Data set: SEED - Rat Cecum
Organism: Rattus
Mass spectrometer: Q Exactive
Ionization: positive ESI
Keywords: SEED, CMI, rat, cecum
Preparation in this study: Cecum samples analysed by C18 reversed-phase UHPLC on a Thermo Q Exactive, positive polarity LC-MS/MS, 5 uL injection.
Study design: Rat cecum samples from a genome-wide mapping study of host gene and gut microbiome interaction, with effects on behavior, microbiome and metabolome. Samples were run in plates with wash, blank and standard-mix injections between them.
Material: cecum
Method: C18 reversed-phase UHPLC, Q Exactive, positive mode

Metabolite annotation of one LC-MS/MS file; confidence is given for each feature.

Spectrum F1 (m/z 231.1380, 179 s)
#1 105.0709; 68
#2 133.1016; 58 <C10H13+ (loss of C5H6O2)>
#3 147.0809; 60 <C10H11O+ (loss of C5H8O)>
#4 152.0702; 70
#5 161.1335; 215
#6 185.1329; 123 <C14H17+ (loss of CH2O2)>
#7 189.1274; 999 <C13H17O+ (loss of C2H2O)>
#8 231.1378; 710 <precursor>
Call: Ion formula C15H19O2+; adduct and structure open. Confidence 1.00.

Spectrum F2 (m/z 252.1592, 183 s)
#1 73.0250; 40
#2 90.0517; 60
#3 95.8819; 41
#4 206.1538; 615 <C13H20NO+ (loss of CH2O2)>
#5 218.1718; 50
#6 234.1493; 562 <C14H20NO2+ (loss of H2O)>
#7 252.1591; 999 <precursor>
Call: Ion formula C14H22NO3+; adduct and structure open. Confidence 0.98.
Ranked candidates for C14H21NO3 [M+H]+: CCN1C(=O)C2C3CC4C(OC1(C(C)C)C42)C3O 0.04; COc1cc(C)nc(CC(CC(C)C)C(=O)O)c1 0.03; CCCCN1CCC2C=CCC(C(=O)O)C2C1=O 0.03; none of these 0.90

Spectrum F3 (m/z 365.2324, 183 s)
#1 81.0701; 151 <C6H9+>
#2 107.0853; 133 <C8H11+>
#3 157.1015; 133 <C12H13+>
#4 159.1166; 108 <C12H15+>
#5 239.1781; 138
#6 251.1798; 118 <C19H23+>
#7 265.1950; 133 <C20H25+>
#8 283.2055; 106 <C20H27O+ (loss of CH6O4)>
#9 293.1905; 145 <C21H25O+ (loss of H8O4)>
#10 311.2001; 999 <C21H27O2+ (loss of 3 H2O)>
#11 312.2029; 115
#12 329.2110; 236 <C21H29O3+ (loss of 2 H2O)>
#13 347.2220; 230 <C21H31O4+ (loss of H2O)>
#14 365.2321; 361 <precursor>
Call: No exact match. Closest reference: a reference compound, CC(CCC(=O)O)C1CCC2C3C(=O)C(O)C4CC(O)CCC4(C)C3CCC12C ([M+H]+ 407.2792), shifted by -42.0470 (-C3H6). 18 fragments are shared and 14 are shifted. Formula C21H32O5, [M+H]+. The formula is firmer than the structure.
